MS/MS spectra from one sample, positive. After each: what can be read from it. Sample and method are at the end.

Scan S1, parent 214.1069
57.0701 114 C4H9+
81.0697 21
85.0646 66 C5H9O+
86.0962 89 C5H12N+
102.0184 24
129.0905 20
149.9401 72
154.0856 27
172.0964 999 C8H14NO3+
173.0999 47
196.0964 24
214.1070 229 C10H16NO4+ (precursor)
Annotation?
Ion formula C10H16NO4+; adduct and structure open. Confidence 1.00. Observed at 84 s.

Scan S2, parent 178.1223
58.0653 172 C3H8N+
91.0540 84 C7H7+
95.0489 54 C6H7O+
105.0696 53 C8H9+
107.0489 36 C7H7O+
119.0489 381 C8H7O+
133.0645 86 C9H9O+
135.0438 60
136.0754 41 C8H10NO+
150.0910 66 C9H12NO+
155.9745 38
160.0389 75
161.0592 115
178.1222 999 C11H16NO+ (precursor)
What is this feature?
Ion formula C11H16NO+; adduct and structure open. Confidence 0.96. Observed at 74 s.
Structure candidates for C11H16NO [M]+, most likely first: (2-formylphenyl)methyl-trimethylazanium, C[N+](C)(C)Cc1ccccc1C=O 0.25; trimethyl(phenacyl)azanium, C[N+](C)(C)CC(=O)c1ccccc1 0.04; (3-formylphenyl)methyl-trimethylazanium, C[N+](C)(C)Cc1cccc(C=O)c1 0.03; something else 0.68

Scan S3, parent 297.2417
67.0542 466 C5H7+
69.0698 350 C5H9+
71.0854 635 C5H11+
81.0697 922 C6H9+
95.0853 833 C7H11+
99.0801 694 C6H11O+
107.0854 320 C8H11+
109.1009 472 C8H13+
121.1008 319 C9H13+
205.0802 603
232.9272 702
235.0913 539
250.9380 467
279.2312 999 C18H31O2+
What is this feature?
Ion formula C18H33O3+; adduct and structure open. Confidence 1.00. Observed at 96 s.

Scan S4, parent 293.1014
201.0907 83 C13H13O2+
211.0752 51 C14H11O2+
213.0908 58 C14H13O2+
228.9130 60
229.0858 240 C14H13O3+
231.1005 54 C14H15O3+
239.0693 71 C15H11O3+
246.9241 38
257.0803 999 C15H13O4+
258.0836 81
270.0412 42
275.0908 330 C15H15O5+
288.0521 68
293.1014 42 C15H17O6+ (precursor)
Which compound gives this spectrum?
Neutral formula C15H16O6 ([M+H]+); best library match Altenuene, SMILES COc1cc(O)c2c(c1)C1=CC(O)C(O)CC1(C)OC2=O. Compound class: Organoheterocyclic compounds > Benzopyrans. Observed at 100 s.

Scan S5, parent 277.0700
107.0853 89
163.1479 135
175.0748 138 C11H11O2+
177.0906 139 C11H13O2+
197.8904 87
203.0698 623 C12H11O3+
205.0856 139 C12H13O3+
213.9218 82
231.0646 999 C13H11O4+
232.0677 82
233.0802 238 C13H13O4+
253.8799 149
259.0594 580 C14H11O5+
277.0704 118 C14H13O6+ (precursor)
Annotation?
Ion C14H13O6+, likely [M+H]+ of C14H12O6; structure open. Confidence 0.95. Observed at 83 s.

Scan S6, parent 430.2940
70.8794 61
95.0858 40 C7H11+
161.1320 71 C12H17+
170.1172 210 C9H16NO2+
182.1173 250 C10H16NO2+
196.1330 60 C11H18NO2+
214.1067 999 C10H16NO4+
215.1093 61
271.2051 51
340.2254 189 C22H30NO2+
358.2356 134 C22H32NO3+
412.2833 574 C26H38NO3+
413.2860 139
430.2939 84 C26H40NO4+ (precursor)
Annotation?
C26H39NO4, [M+H]+: CCC(C)c1c(O)c(C(=O)C2C3C(C)CC(C)CC3C=CC2C2(C)OC2C)c(O)n1C or an isomer (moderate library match). Observed at 95 s.

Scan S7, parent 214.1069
57.0701 116 C4H9+
85.0646 74 C5H9O+
86.0962 95 C5H12N+
102.0184 24
129.0907 22
149.9401 71
154.0859 28
172.0964 999 C8H14NO3+
173.1000 41
196.0965 22
214.1069 217 C10H16NO4+ (precursor)
Identity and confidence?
Ion formula C10H16NO4+; adduct and structure open. Confidence 1.00. Observed at 73 s.

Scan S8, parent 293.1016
198.0675 35
201.0905 72 C13H13O2+
211.0752 47 C14H11O2+
213.0904 55 C14H13O2+
228.9134 55
229.0858 238 C14H13O3+
231.1013 46 C14H15O3+
239.0695 88 C15H11O3+
243.0636 35
257.0802 999 C15H13O4+
258.0836 92
270.0419 57
275.0909 309 C15H15O5+
288.0519 89
Identity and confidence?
Formula C15H16O6, ion [M+H]+. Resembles Altenuene (COc1cc(O)c2c(c1)C1=CC(O)C(O)CC1(C)OC2=O) but not peak for peak; possibly an isomer. Compound class: Organoheterocyclic compounds / Benzopyrans. Observed at 79 s.

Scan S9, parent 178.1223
58.0653 137 C3H8N+
91.0539 62 C7H7+
95.0489 70 C6H7O+
105.0696 63 C8H9+
119.0489 344 C8H7O+
133.0645 96 C9H9O+
135.0438 69
136.0754 39 C8H10NO+
149.0593 48
150.0908 80 C9H12NO+
160.0390 79
160.0750 56
161.0592 137
178.1221 999 C11H16NO+ (precursor)
Which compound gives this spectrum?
Ion formula C11H16NO+; adduct and structure open. Confidence 0.96. Observed at 99 s.
Structure candidates for C11H16NO [M]+, most likely first: (2-formylphenyl)methyl-trimethylazanium, C[N+](C)(C)Cc1ccccc1C=O 0.25; trimethyl(phenacyl)azanium, C[N+](C)(C)CC(=O)c1ccccc1 0.04; (3-formylphenyl)methyl-trimethylazanium, C[N+](C)(C)Cc1cccc(C=O)c1 0.03; something else 0.68

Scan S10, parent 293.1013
197.0590 56 C13H9O2+
198.0667 43
201.0905 98 C13H13O2+
211.0748 57 C14H11O2+
213.0901 64 C14H13O2+
228.9124 49
229.0855 280 C14H13O3+
231.1009 43 C14H15O3+
239.0696 101 C15H11O3+
257.0802 999 C15H13O4+
258.0834 82
270.0418 47
275.0907 245 C15H15O5+
288.0520 70
Which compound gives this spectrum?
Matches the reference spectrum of Altenuene. Formula C15H16O6, ion [M+H]+, structure O=C1OC2(C)CC(O)C(O)C=C2c2cc(OC)cc(O)c21. Compound class: Benzopyrans. Observed at 89 s.

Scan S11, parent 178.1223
58.0653 142 C3H8N+
91.0539 72 C7H7+
95.0489 58 C6H7O+
105.0697 64 C8H9+
119.0489 367 C8H7O+
133.0645 97 C9H9O+
135.0438 63
137.0593 42
150.0909 67 C9H12NO+
155.9748 41
160.0388 69
160.0751 60
161.0592 138
178.1221 999 C11H16NO+ (precursor)
Which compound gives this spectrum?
Ion formula C11H16NO+; adduct and structure open. Confidence 0.96. Observed at 109 s.
Structure candidates for C11H16NO [M]+, most likely first: (2-formylphenyl)methyl-trimethylazanium, C[N+](C)(C)Cc1ccccc1C=O 0.25; trimethyl(phenacyl)azanium, C[N+](C)(C)CC(=O)c1ccccc1 0.04; (3-formylphenyl)methyl-trimethylazanium, C[N+](C)(C)Cc1cccc(C=O)c1 0.03; something else 0.68

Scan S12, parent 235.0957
161.0956 177 C11H13O+
174.0671 102 C11H10O2+•
175.0749 294 C11H11O2+
179.1059 49 C11H15O2+
185.0594 165 C12H9O2+
189.0905 347 C12H13O2+
191.0698 314 C11H11O3+
193.0489 66 C10H9O4+
207.0648 142 C11H11O4+
211.9404 56
217.0494 65
217.0853 999 C13H13O3+
218.0888 65
235.0956 786 C13H15O4+ (precursor)
Best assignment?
Ion C13H15O4+, likely [M+H]+ of C13H14O4; structure open. Confidence 0.83. Observed at 92 s.

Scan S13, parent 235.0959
161.0958 169 C11H13O+
174.0673 90
175.0750 286 C11H11O2+
179.1061 55 C11H15O2+
185.0593 163 C12H9O2+
189.0907 365 C12H13O2+
191.0699 348 C11H11O3+
193.0492 44 C10H9O4+
207.0648 151 C11H11O4+
211.9408 58
217.0495 57
217.0854 999 C13H13O3+
218.0892 53
235.0957 761 C13H15O4+ (precursor)
Identity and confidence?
Ion C13H15O4+, likely [M+H]+ of C13H14O4; structure open. Confidence 0.83. Observed at 81 s.

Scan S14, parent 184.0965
81.0697 36 C6H9+
84.9595 139
97.0646 40 C6H9O+
102.9700 36
113.9634 52
121.0646 35 C8H9O+
125.0594 280 C7H9O2+
139.0751 387 C8H11O2+
142.0860 38 C7H12NO2+
143.9965 39
157.0855 53 C8H13O3+
166.0858 99 C9H12NO2+
167.0699 237 C9H11O3+
184.0964 999 C9H14NO3+ (precursor)
Annotation?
Ion C9H14NO3+, likely [M+H]+ of C9H13NO3; structure open. Confidence 0.90. Observed at 84 s.
Structure candidates for C9H13NO3 [M+H]+, most likely first: 3-Aipta, CC(=O)C1=C(O)C(C(C)C)NC1=O 0.19; something else 0.81

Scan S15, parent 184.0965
81.0697 36 C6H9+
84.9595 138
97.0646 44 C6H9O+
113.9634 50
121.0645 35 C8H9O+
121.1009 38
125.0594 292 C7H9O2+
139.0750 388 C8H11O2+
142.0859 38 C7H12NO2+
143.9964 41
157.0855 60 C8H13O3+
166.0858 101 C9H12NO2+
167.0698 225 C9H11O3+
184.0963 999 C9H14NO3+ (precursor)
Identity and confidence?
Ion C9H14NO3+, likely [M+H]+ of C9H13NO3; structure open. Confidence 0.90. Observed at 98 s.
Structure candidates for C9H13NO3 [M+H]+, most likely first: 3-Aipta, CC(=O)C1=C(O)C(C(C)C)NC1=O 0.19; something else 0.81

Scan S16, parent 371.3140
55.0543 96 C4H7+
57.0701 346 C4H9+
71.0856 269 C5H11+
77.9699 52
83.0492 108 C5H7O+
91.0573 71
97.1011 83
101.0596 771 C5H9O2+
111.0438 817 C6H7O2+
129.0543 999 C6H9O3+
147.0647 801 C6H11O4+
148.1731 63
155.0562 53
237.2177 64
Annotation?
[M+H]+, C22H42O4, CCCCC(CC)COC(=O)CCCCC(=O)OCC(CC)CCCC, Di(2-ethylhexyl) adipate [level 2]. Class: Fatty Acyls. Observed at 78 s.

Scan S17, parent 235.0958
161.0956 175 C11H13O+
174.0672 95
175.0750 287 C11H11O2+
185.0592 149 C12H9O2+
189.0905 344 C12H13O2+
191.0699 310 C11H11O3+
193.0487 51 C10H9O4+
193.9296 57
207.0649 151 C11H11O4+
211.9405 51
217.0494 53
217.0853 999 C13H13O3+
218.0885 65
235.0957 757 C13H15O4+ (precursor)
What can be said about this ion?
Ion C13H15O4+, likely [M+H]+ of C13H14O4; structure open. Confidence 0.83. Observed at 102 s.

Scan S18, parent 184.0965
81.0697 35 C6H9+
84.9595 112
97.0646 44 C6H9O+
113.9634 53
121.0646 40 C8H9O+
121.1008 33
125.0594 277 C7H9O2+
139.0751 387 C8H11O2+
142.0859 39 C7H12NO2+
143.9965 37
157.0856 48 C8H13O3+
166.0858 103 C9H12NO2+
167.0699 226 C9H11O3+
184.0964 999 C9H14NO3+ (precursor)
Which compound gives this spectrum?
Ion C9H14NO3+, likely [M+H]+ of C9H13NO3; structure open. Confidence 0.90. Observed at 74 s.
Structure candidates for C9H13NO3 [M+H]+, most likely first: 3-Aipta, CC(=O)C1=C(O)C(C(C)C)NC1=O 0.19; something else 0.81

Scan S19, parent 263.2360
67.0543 412 C5H7+
81.0698 878 C6H9+
95.0854 697 C7H11+
109.1010 648 C8H13+
121.1008 342 C9H13+
123.1166 318 C9H15+
133.1009 294 C10H13+
147.1164 287 C11H15+
175.1476 254 C13H19+
217.0854 397
219.0645 373
245.0803 410
245.2262 680 C18H29+
263.2365 999 C18H31O+ (precursor)
Annotation?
Ion formula C18H31O+; adduct and structure open. Confidence 1.00. Observed at 101 s.

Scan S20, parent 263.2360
67.0542 470 C5H7+
81.0698 861 C6H9+
93.0698 288 C7H9+
95.0854 921 C7H11+
109.1011 664 C8H13+
121.1010 258 C9H13+
123.1165 258 C9H15+
133.1010 415 C10H13+
147.1167 289 C11H15+
217.0488 331
217.0842 321
245.0797 375
245.2259 546 C18H29+
263.2363 999 C18H31O+ (precursor)
Annotation?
Ion formula C18H31O+; adduct and structure open. Confidence 0.99. Observed at 80 s.

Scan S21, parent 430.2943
161.1320 68 C12H17+
170.1170 258 C9H16NO2+
182.1178 284 C10H16NO2+
196.0962 62 C10H14NO3+
214.1068 999 C10H16NO4+
215.1105 42
316.2266 48 C20H30NO2+
340.2256 73 C22H30NO2+
358.2346 133
388.2844 46 C24H38NO3+
394.2740 71 C26H36NO2+
412.2826 586 C26H38NO3+
413.2875 60
430.2941 140 C26H40NO4+ (precursor)
What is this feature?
Level 3: C26H39NO4 | [M+H]+ | CCC(C)c1c(O)c(C(=O)C2C3C(C)CC(C)CC3C=CC2C2(C)OC2C)c(O)n1C or isomer. Observed at 105 s.

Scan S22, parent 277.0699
81.0698 82 C6H9+
105.0694 78 C8H9+
163.1476 143
175.0752 89 C11H11O2+
177.0905 102 C11H13O2+
203.0698 512 C12H11O3+
205.0856 165 C12H13O3+
213.9222 102
215.9007 98
231.0646 999 C13H11O4+
233.0800 302 C13H13O4+
253.8797 141
259.0594 760 C14H11O5+
277.0703 139 C14H13O6+ (precursor)
What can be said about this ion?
Ion C14H13O6+, likely [M+H]+ of C14H12O6; structure open. Confidence 0.95. Observed at 95 s.

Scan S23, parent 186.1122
57.0701 999 C4H9+
58.0734 82
81.0697 96 C6H9+
85.0282 505 C4H5O2+
85.0646 117 C5H9O+
88.0213 100
95.0853 49 C7H11+
102.0548 805 C4H8NO2+
102.0911 907 C5H12NO+
103.0580 61
103.0944 83
123.0801 106 C8H11O+
164.9825 103
181.9503 53
What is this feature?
Ion formula C9H16NO3+; adduct and structure open. Confidence 0.99. Observed at 105 s.

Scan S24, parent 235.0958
161.0955 199 C11H13O+
174.0670 101 C11H10O2+•
175.0749 319 C11H11O2+
185.0593 176 C12H9O2+
189.0906 364 C12H13O2+
191.0698 342 C11H11O3+
193.0490 69 C10H9O4+
193.9296 58
207.0648 168 C11H11O4+
211.9409 64
217.0493 75
217.0852 999 C13H13O3+
218.0893 84
235.0956 931 C13H15O4+ (precursor)
Annotation?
Ion C13H15O4+, likely [M+H]+ of C13H14O4; structure open. Confidence 0.83. Observed at 71 s.

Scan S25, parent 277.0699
107.0850 83
163.1478 166
175.0750 134 C11H11O2+
177.0903 119 C11H13O2+
197.8904 97
203.0699 464 C12H11O3+
205.0857 158 C12H13O3+
215.9011 115
217.0855 88
231.0647 999 C13H11O4+
233.0802 288 C13H13O4+
253.8799 211
259.0595 803 C14H11O5+
277.0702 143 C14H13O6+ (precursor)
What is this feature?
Ion C14H13O6+, likely [M+H]+ of C14H12O6; structure open. Confidence 0.95. Observed at 73 s.

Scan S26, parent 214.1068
57.0700 112 C4H9+
85.0646 70 C5H9O+
86.0962 95 C5H12N+
102.0184 27
129.0906 23
131.9296 20
144.1015 20
149.9401 78
154.0857 25
172.0964 999 C8H14NO3+
173.0999 50
196.0966 23
214.1069 234 C10H16NO4+ (precursor)
What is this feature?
Ion formula C10H16NO4+; adduct and structure open. Confidence 1.00. Observed at 104 s.

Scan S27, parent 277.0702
105.0697 74 C8H9+
107.0852 80
163.1475 153
175.0748 79 C11H11O2+
177.0904 99 C11H13O2+
203.0698 416 C12H11O3+
205.0852 167 C12H13O3+
213.9215 76
231.0647 999 C13H11O4+
232.0680 80
233.0802 298 C13H13O4+
253.8801 147
259.0595 708 C14H11O5+
277.0697 140 C14H13O6+ (precursor)
Annotation?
Ion C14H13O6+, likely [M+H]+ of C14H12O6; structure open. Confidence 0.95. Observed at 106 s.

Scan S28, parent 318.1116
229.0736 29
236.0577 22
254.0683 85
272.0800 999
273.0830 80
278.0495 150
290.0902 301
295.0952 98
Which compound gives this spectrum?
Unknown. Observed at 90 s.

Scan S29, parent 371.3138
55.0545 140 C4H7+
57.0699 278 C4H9+
71.0855 413 C5H11+
81.0697 74
83.0489 150 C5H7O+
90.9765 143
91.0574 83
97.1010 87
101.0595 839 C5H9O2+
111.0438 751 C6H7O2+
129.0544 940 C6H9O3+
147.0649 999 C6H11O4+
242.0751 58
285.0075 58
What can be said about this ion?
[M+H]+, C22H42O4, CCCCC(CC)COC(=O)CCCCC(=O)OCC(CC)CCCC, Di(2-ethylhexyl) adipate [level 2]. Class: Fatty Acyls. Observed at 91 s.

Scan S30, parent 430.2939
119.0857 47 C9H11+
161.1320 59 C12H17+
163.1478 49 C12H19+
170.1174 247 C9H16NO2+
182.1169 240 C10H16NO2+
196.0966 50 C10H14NO3+
196.1320 39 C11H18NO2+
214.1069 999 C10H16NO4+
271.2051 50
340.2268 43 C22H30NO2+
358.2373 53 C22H32NO3+
412.2830 408 C26H38NO3+
413.2855 98
430.2925 131 C26H40NO4+ (precursor)
Identity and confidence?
Level 3: C26H39NO4 | [M+H]+ | CCC(C)c1c(O)c(C(=O)C2C3C(C)CC(C)CC3C=CC2C2(C)OC2C)c(O)n1C or isomer. Observed at 73 s.

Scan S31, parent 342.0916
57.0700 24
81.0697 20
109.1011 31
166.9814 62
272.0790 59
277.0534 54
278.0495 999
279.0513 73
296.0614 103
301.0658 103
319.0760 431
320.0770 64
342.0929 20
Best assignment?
Not annotated. Observed at 107 s.

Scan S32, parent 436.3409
60.9960 59
60.9991 53
71.0856 81 C5H11+
149.0229 999 C8H5O3+
190.8687 48
257.9125 53
276.8545 60
348.0284 65
409.3572 64
What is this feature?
Ion formula C26H46NO4+; adduct and structure open. Class: Benzene and substituted derivatives. Confidence 0.96. Observed at 84 s.
Structure candidates for C26H42O4 [M+NH4]+, most likely first: Dinonyl phthalate, CCCCCCCCCOC(=O)c1ccccc1C(=O)OCCCCCCCCC 0.12; 2-(5-ethylhexadecan-6-yloxycarbonyl)benzoic acid, CCCCCCCCCCC(OC(=O)c1ccccc1C(=O)O)C(CC)CCCC 0.04; Octyl decyl phthalate, CCCCCCCCCCOC(=O)c1ccccc1C(=O)OCCCCCCCC 0.04; 2-(6-ethylhexadecan-7-yloxycarbonyl)benzoic acid, CCCCCCCCCC(OC(=O)c1ccccc1C(=O)O)C(CC)CCCCC 0.04; 2-(3,15-dimethylhexadecan-4-yloxycarbonyl)benzoic acid, CCC(C)C(CCCCCCCCCCC(C)C)OC(=O)c1ccccc1C(=O)O 0.03; something else 0.73

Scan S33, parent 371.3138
55.0545 197 C4H7+
57.0701 339 C4H9+
69.0700 77
71.0854 408 C5H11+
81.0697 63
90.9768 161
91.0571 165
95.0855 83
97.1012 74
101.0596 818 C5H9O2+
111.0436 683 C6H7O2+
129.0544 999 C6H9O3+
147.0649 786 C6H11O4+
242.0762 174
Which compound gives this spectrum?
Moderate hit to Di(2-ethylhexyl) adipate, C(=O)(CCCCC(=O)OCC(CC)CCCC)OCC(CC)CCCC; C22H42O4 as [M+H]+. The formula is firmer than the structure. Class: Lipids and lipid-like molecules > Fatty Acyls. Observed at 101 s.

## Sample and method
Acquired on: Q Exactive
Study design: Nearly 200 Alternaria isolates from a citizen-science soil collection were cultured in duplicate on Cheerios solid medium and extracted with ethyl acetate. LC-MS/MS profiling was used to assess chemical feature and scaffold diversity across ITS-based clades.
Run details: method: C18 reverse phase, positive ESI, Q Exactive; extract: ethyl acetate; run type: standard; material: altertoxin II
Title: Chemical and Genetic Fungal Diversity
Tags: LCMS, ALTERNARIA
